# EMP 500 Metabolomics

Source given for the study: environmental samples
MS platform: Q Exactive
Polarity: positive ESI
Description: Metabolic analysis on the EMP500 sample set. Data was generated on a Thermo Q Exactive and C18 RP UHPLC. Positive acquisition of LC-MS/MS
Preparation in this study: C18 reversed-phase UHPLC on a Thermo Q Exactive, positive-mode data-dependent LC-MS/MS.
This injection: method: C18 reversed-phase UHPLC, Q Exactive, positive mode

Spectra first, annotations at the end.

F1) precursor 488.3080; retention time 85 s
big peaks	488.3095 [C22H42N5O7+ (precursor)]	201.1235 [C9H17N2O3+]	147.1129 [C6H15N2O2+]	129.1023 [C6H13N2O+]	86.0965 [C5H12N+]	70.0654 [C4H8N+]
mid-size peaks	260.1973 [C12H26N3O3+]	245.1128 [C10H17N2O5+]	229.1185 [C10H17N2O4+]	225.0990 [C9H13N4O3+]	183.1127 [C9H15N2O2+]	147.0764 [C5H11N2O3+]	130.0864 [C6H12NO2+]	130.0501 [C5H8NO3+]	110.0713 [C5H8N3+]	102.0914 [C5H12NO+]	84.0809 [C5H10N+]	72.0811 [C4H10N+]
F2) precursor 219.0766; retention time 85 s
big peaks	174.0551 [C10H8NO2+ (loss of CH3NO)]	146.0601 [C9H8NO+ (loss of C2H3NO2)]
mid-size peaks	120.0444 [C7H6NO+ (loss of C4H5NO2)]
small peaks	175.0583	147.0636	132.0445 [C8H6NO+ (loss of C3H5NO2)]
F3) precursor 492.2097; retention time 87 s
big peaks	258.1234 [C14H16N3O2+]	235.0922 [C8H15N2O6+]	230.1314 [C15H18O2+•]	217.0820 [C8H13N2O5+]	187.0866 [C11H11N2O+]	159.0916 [C10H11N2+]	132.0807 [C9H10N+]	130.0651 [C9H8N+]	99.0553 [C4H7N2O+]	74.0603 [C3H8NO+]	70.0654 [C4H8N+]
mid-size peaks	345.1406 [C13H21N4O7+]	274.1034 [C10H16N3O6+]	230.1124	134.0447 [C4H8NO4+]	86.0964 [C5H12N+]	84.0444 [C4H6NO+]	72.0810 [C4H10N+]
F4) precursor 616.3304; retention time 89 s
big peaks	353.1820	215.1391 [C10H19N2O3+]	197.1284 [C10H17N2O2+]	147.0764 [C5H11N2O3+]	101.0709 [C4H9N2O+]	84.0445 [C4H6NO+]
mid-size peaks	371.1926	356.1930	246.1446 [C10H20N3O4+]	225.1235 [C11H17N2O3+]	200.1392 [C9H18N3O2+]	183.1128 [C9H15N2O2+]	182.1288 [C9H16N3O+]	130.0499 [C5H8NO3+]	129.0658 [C5H9N2O2+]	102.0549 [C4H8NO2+]	86.0965 [C5H12N+]	72.0810 [C4H10N+]
F5) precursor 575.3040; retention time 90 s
big peaks	229.1183 [C10H17N2O4+]	86.0965 [C5H12N+]
mid-size peaks	425.2395	397.2451	330.1656 [C14H24N3O6+]	312.1545 [C14H22N3O5+]	246.1446 [C10H20N3O4+]	217.0825	215.1393 [C10H19N2O3+]	214.1185 [C9H16N3O3+]	201.1235 [C9H17N2O3+]	187.1439 [C9H19N2O2+]	186.1238 [C8H16N3O2+]	183.1130 [C9H15N2O2+]	133.0607 [C4H9N2O3+]	74.0603 [C3H8NO+]	72.0811 [C4H10N+]	70.0654 [C4H8N+]
F6) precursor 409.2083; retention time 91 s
big peaks	136.0758 [C8H10NO+]
mid-size peaks	292.1287 [C14H18N3O4+]	275.1025 [C14H15N2O4+]	229.1182 [C10H17N2O4+]	228.1343 [C10H18N3O3+]	183.1127 [C9H15N2O2+]	181.0972 [C9H13N2O2+]	147.0441 [C9H7O2+]	86.0965 [C5H12N+]	72.0811 [C4H10N+]	70.0654 [C4H8N+]
small peaks	409.2068 [C19H29N4O6+ (precursor)]	258.0755	137.0792	129.1022	120.0809	84.0809	84.0445
F7) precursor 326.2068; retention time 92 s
big peaks	229.1548 [C11H21N2O3+ (loss of C5H7NO)]	70.0654 [C4H8N+]
mid-size peaks	326.2069 [C16H28N3O4+ (precursor)]	213.1233 [C10H17N2O3+]	211.1442 [C11H19N2O2+]	183.1494 [C10H19N2O+]	136.0759 [C8H10NO+]	133.0860	129.1022 [C6H13N2O+]	126.0549 [C6H8NO2+]	120.0808 [C8H10N+]	116.0707 [C5H10NO2+]	110.0713 [C5H8N3+]	98.0602 [C5H8NO+]	89.0598	86.0965 [C5H12N+]	84.0809 [C5H10N+]	72.0810 [C4H10N+]
F8) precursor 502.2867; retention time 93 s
big peaks	260.1602 [C11H22N3O4+]	243.1338 [C11H19N2O4+]	215.1391 [C10H19N2O3+]	147.0764 [C5H11N2O3+]	130.0499 [C5H8NO3+]	86.0965 [C5H12N+]
mid-size peaks	225.1235 [C11H17N2O3+]	197.1284 [C10H17N2O2+]	129.1022 [C6H13N2O+]	129.0658 [C5H9N2O2+]	102.0549 [C4H8NO2+]	84.0444 [C4H6NO+]	72.0810 [C4H10N+]	70.0654 [C4H8N+]
small peaks	356.2180 [C17H30N3O5+]	216.1424	101.0709 [C4H9N2O+]	69.0701
F9) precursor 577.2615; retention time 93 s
big peaks	294.1441 [C14H20N3O4+]	284.1235 [C12H18N3O5+]	213.0870 [C9H13N2O4+]	185.0921 [C8H13N2O3+]	147.0764 [C5H11N2O3+]	120.0808 [C8H10N+]	70.0654 [C4H8N+]
mid-size peaks	431.1924 [C21H27N4O6+]	403.1974	277.1175 [C14H17N2O4+]	266.1132 [C12H16N3O4+]	224.1029 [C10H14N3O3+]	196.0602 [C9H10NO4+]	169.0970 [C8H13N2O2+]	141.1021 [C7H13N2O+]	130.0499 [C5H8NO3+]	86.0964 [C5H12N+]	72.0810 [C4H10N+]
F10) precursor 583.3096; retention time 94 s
big peaks	339.2028	311.2069	245.1130 [C10H17N2O5+]	240.1342 [C11H18N3O3+]	169.0971 [C8H13N2O2+]	141.1021 [C7H13N2O+]	70.0654 [C4H8N+]
mid-size peaks	583.3016	268.1653 [C13H22N3O3+]	223.1083 [C11H15N2O3+]	222.1241 [C11H16N3O2+]	159.0917 [C10H11N2+]	136.0757 [C8H10NO+]	129.1022 [C6H13N2O+]	110.0712 [C5H8N3+]	86.0964 [C5H12N+]	84.0809 [C5H10N+]	72.0810 [C4H10N+]
F11) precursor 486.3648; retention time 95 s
big peaks	229.1546 [C11H21N2O3+]	86.0965 [C5H12N+]	70.0654 [C4H8N+]
mid-size peaks	486.3642 [C24H48N5O5+ (precursor)]	260.1967 [C12H26N3O3+]	227.1756 [C12H23N2O2+]	215.1392 [C10H19N2O3+]	199.1805 [C11H23N2O+]	187.1077 [C8H15N2O3+]	173.0922 [C7H13N2O3+]	169.1334 [C9H17N2O+]	147.1127 [C6H15N2O2+]	130.0862 [C6H12NO2+]	129.1022 [C6H13N2O+]	127.0865 [C6H11N2O+]	102.0913 [C5H12NO+]	84.0809 [C5H10N+]	72.0811 [C4H10N+]
F12) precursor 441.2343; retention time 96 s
big peaks	227.1028 [C10H15N2O4+]	213.0871 [C9H13N2O4+]	116.0706 [C5H10NO2+]	70.0654 [C4H8N+]
mid-size peaks	441.2345 [C20H33N4O7+ (precursor)]	328.1502 [C14H22N3O6+]	326.1709 [C15H24N3O5+]	231.0977 [C9H15N2O5+]	215.1393 [C10H19N2O3+]	213.1195 [C5H17N4O5+]	211.1442 [C11H19N2O2+]	199.1077 [C9H15N2O3+]	185.0922 [C8H13N2O3+]	183.1492 [C10H19N2O+]	86.0965 [C5H12N+]	72.0811 [C4H10N+]
small peaks	295.0929 [C13H15N2O6+]	110.0713 [C5H8N3+]
F13) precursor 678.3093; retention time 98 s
big peaks	462.2347	294.1443 [C14H20N3O4+]	169.0972 [C8H13N2O2+]	147.0764 [C5H11N2O3+]	141.1022 [C7H13N2O+]	120.0808 [C8H10N+]	70.0654 [C4H8N+]
mid-size peaks	532.2390	385.1721	316.1653 [C17H22N3O3+]	314.1341 [C13H20N3O6+]	277.1181 [C14H17N2O4+]	217.0818 [C8H13N2O5+]	186.1239 [C8H16N3O2+]	155.0818 [C7H11N2O2+]	130.0499 [C5H8NO3+]	115.0867 [C5H11N2O+]	86.0966 [C5H12N+]
F14) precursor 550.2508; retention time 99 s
big peaks	187.1077 [C8H15N2O3+]	120.0807 [C8H10N+]	70.0654 [C4H8N+]
mid-size peaks	302.1339 [C12H20N3O6+]	231.1137 [C13H15N2O2+]	213.0869 [C9H13N2O4+]	185.0921 [C8H13N2O3+]	176.1069 [C11H14NO+]
small peaks	364.1501	346.1399 [C17H20N3O5+]	284.1236	267.0971	263.1387	221.1284	188.1113	116.0706	86.0965
F15) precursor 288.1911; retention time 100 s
big peaks	129.1022 [C6H13N2O+]	72.0810 [C4H10N+]
mid-size peaks	157.0972	132.1019 [C6H14NO2+]	86.0965 [C5H12N+]
small peaks	143.1179 [C7H15N2O+]	130.1059	84.0809 [C5H10N+]	70.0654 [C4H8N+]
F16) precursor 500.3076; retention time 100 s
big peaks	203.1026 [C8H15N2O4+]	199.1441 [C10H19N2O2+]	72.0810 [C4H10N+]	70.0654 [C4H8N+]
mid-size peaks	302.1704 [C13H24N3O5+]	171.1492 [C9H19N2O+]	86.0965 [C5H12N+]
small peaks	298.2119 [C15H28N3O3+]	253.1908	204.1063	197.1285	185.0920	169.1337
F17) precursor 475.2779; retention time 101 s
big peaks	86.0965 [C5H12N+]	72.0810 [C4H10N+]
mid-size peaks	243.1336 [C11H19N2O4+]	233.1496 [C10H21N2O4+]	229.1183 [C10H17N2O4+]	228.1344 [C10H18N3O3+]	215.1393 [C10H19N2O3+]	201.1238 [C9H17N2O3+]	197.1284 [C10H17N2O2+]	187.1441 [C9H19N2O2+]	183.1128 [C9H15N2O2+]	133.0607 [C4H9N2O3+]	129.1022 [C6H13N2O+]	116.0708 [C5H10NO2+]	102.0550 [C4H8NO2+]	84.0445 [C4H6NO+]	70.0654 [C4H8N+]
small peaks	129.0659 [C5H9N2O2+]
F18) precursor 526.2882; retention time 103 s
big peaks	245.1130 [C10H17N2O5+]	169.0971 [C8H13N2O2+]	141.1022 [C7H13N2O+]	70.0654 [C4H8N+]
mid-size peaks	526.2879 [C24H40N5O8+ (precursor)]	411.2236 [C19H31N4O6+]	298.1387 [C13H20N3O5+]	282.1807 [C14H24N3O3+]	263.1385 [C14H19N2O3+]	227.1027 [C10H15N2O4+]	211.1441 [C11H19N2O2+]	199.1075 [C9H15N2O3+]	187.1076 [C8H15N2O3+]	183.1492 [C10H19N2O+]	136.0757 [C8H10NO+]	120.0807 [C8H10N+]	116.0705 [C5H10NO2+]	86.0965 [C5H12N+]
F19) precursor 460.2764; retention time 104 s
big peaks	202.1073 [C9H16NO4+]	147.0764 [C5H11N2O3+]	86.0965 [C5H12N+]
mid-size peaks	260.1592 [C11H22N3O4+]	260.1129 [C11H18NO6+]	215.1391 [C10H19N2O3+]	203.0547 [C8H11O6+]	201.1233 [C9H17N2O3+]	187.1442 [C9H19N2O2+]	173.1286 [C8H17N2O2+]	145.0496 [C6H9O4+]	130.0499 [C5H8NO3+]	123.1168 [C9H15+]	120.0807 [C8H10N+]	84.0809 [C5H10N+]	81.0700 [C6H9+]	72.0811 [C4H10N+]	70.0654 [C4H8N+]
F20) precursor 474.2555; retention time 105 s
big peaks	245.0767 [C9H13N2O6+]	217.0821 [C8H13N2O5+]	86.0965 [C5H12N+]	72.0810 [C4H10N+]
mid-size peaks	244.0925 [C9H14N3O5+]	243.1335 [C11H19N2O4+]	231.1702 [C11H23N2O3+]	226.0823 [C9H12N3O4+]	215.1394 [C10H19N2O3+]	199.0714 [C8H11N2O4+]	198.0873 [C8H12N3O3+]	181.0608 [C8H9N2O3+]	132.1019 [C6H14NO2+]	129.1021 [C6H13N2O+]	102.0549 [C4H8NO2+]	101.0710 [C4H9N2O+]	84.0445 [C4H6NO+]	70.0654 [C4H8N+]

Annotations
F1 (488.3080): Ion formula C22H42N5O7+; adduct and structure open. Class: Polypeptides.
F2 (219.0766): C11H11N2O3+; most likely C11H10N2O3 as [M+H]+. No structure assigned.
F3 (492.2097): C22H30N5O8+; most likely C22H29N5O8 as [M+H]+. No structure assigned. Class: Polypeptides.
Ranked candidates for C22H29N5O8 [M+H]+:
- CC(N)C(=O)NC(Cc1c[nH]c2ccccc12)C(=O)NC(C(=O)NC(CC(=O)O)C(=O)O)C(C)O (in silico) 0.16
- not listed 0.84
F4 (616.3304): Ion formula C26H46N7O10+; adduct and structure open. This ion alone may not settle the call.
F5 (575.3040): C24H43N6O10+; most likely C24H42N6O10 as [M+H]+. No structure assigned.
F6 (409.2083): C19H29N4O6+; most likely C19H28N4O6 as [M+H]+. No structure assigned.
Ranked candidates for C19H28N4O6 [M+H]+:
- Tyr-Gln-Val, CC(C)C(NC(=O)C(CCC(N)=O)NC(=O)C(N)Cc1ccc(O)cc1)C(=O)O 0.50
- not listed 0.50
F7 (326.2068): C16H28N3O4+; most likely C16H27N3O4 as [M+H]+. No structure assigned.
Ranked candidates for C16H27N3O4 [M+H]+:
- Pro-Ile-Pro, CCC(C)C(NC(=O)C1CCCN1)C(=O)N1CCCC1C(=O)O 0.14
- Ile-Pro-Pro, CCC(C)C(N)C(=O)N1CCCC1C(=O)N1CCCC1C(=O)O 0.08
- Pro-Leu-Pro, CC(C)CC(NC(=O)C1CCCN1)C(=O)N1CCCC1C(=O)O 0.07
- not listed 0.71
F8 (502.2867): C22H40N5O8+; most likely C22H39N5O8 as [M+H]+. No structure assigned.
F9 (577.2615): C26H37N6O9+; most likely C26H36N6O9 as [M+H]+. No structure assigned. Class: Polypeptides.
Ranked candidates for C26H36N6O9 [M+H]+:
- CC(NC(=O)C1CCCN1C(=O)C(N)CC(=O)O)C(=O)NC(Cc1ccccc1)C(=O)NC(CCC(N)=O)C(=O)O (in silico) 0.21
- not listed 0.79
F10 (583.3096): C26H43N6O9+; most likely C26H42N6O9 as [M+H]+. No structure assigned. Class: Polypeptides.
Ranked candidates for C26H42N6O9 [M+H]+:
- CC(N)C(=O)N1CCCC1C(=O)NC(C)C(=O)NC(C(=O)N1CCCC1C(=O)NC(CCC(=O)O)C(=O)O)C(C)C (in silico) 0.13
- not listed 0.87
F11 (486.3648): Ion formula C24H48N5O5+; adduct and structure open. Class: Polypeptides.
F12 (441.2343): C20H33N4O7+; most likely C20H32N4O7 as [M+H]+. No structure assigned.
F13 (678.3093): C30H44N7O11+; most likely C30H43N7O11 as [M+H]+. No structure assigned. Class: Polypeptides.
Ranked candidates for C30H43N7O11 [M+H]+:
- CC(NC(=O)C1CCCN1C(=O)C(CC(=O)O)NC(=O)C(N)C(C)O)C(=O)NC(Cc1ccccc1)C(=O)NC(CCC(N)=O)C(=O)O (in silico) 0.12
- not listed 0.88
F14 (550.2508): C25H36N5O9+; most likely C25H35N5O9 as [M+H]+. No structure assigned. Class: Polypeptides.
Ranked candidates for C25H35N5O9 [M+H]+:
- CC(NC(=O)C1CCCN1C(=O)C(CC(=O)O)NC(=O)C(NC(=O)C(N)Cc1ccccc1)C(C)O)C(=O)O (in silico) 0.13
- not listed 0.87
F15 (288.1911): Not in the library, but it fragments like ValylIsoleucine (CCC(C)C(NC(=O)C(N)C(C)C)C(=O)O) offset by +57.0215 = +C2H3NO. Formula C13H25N3O4, [M+H]+. The scaffold is a hypothesis.
F16 (500.3076): C23H42N5O7+; most likely C23H41N5O7 as [M+H]+. No structure assigned.
Ranked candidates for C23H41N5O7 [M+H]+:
- CC(C)C(N)C(=O)NC(C(=O)NC(C(=O)N1CCCC1C(=O)NC(CO)C(=O)O)C(C)C)C(C)C (in silico) 0.15
- not listed 0.85
F17 (475.2779): C21H39N4O8+; most likely C21H38N4O8 as [M+H]+. No structure assigned.
F18 (526.2882): C24H40N5O8+; most likely C24H39N5O8 as [M+H]+. No structure assigned. Class: Polypeptides.
F19 (460.2764): C20H38N5O7+; most likely C20H37N5O7 as [M+H]+. No structure assigned.
F20 (474.2555): C20H36N5O8+; most likely C20H35N5O8 as [M+H]+. No structure assigned.
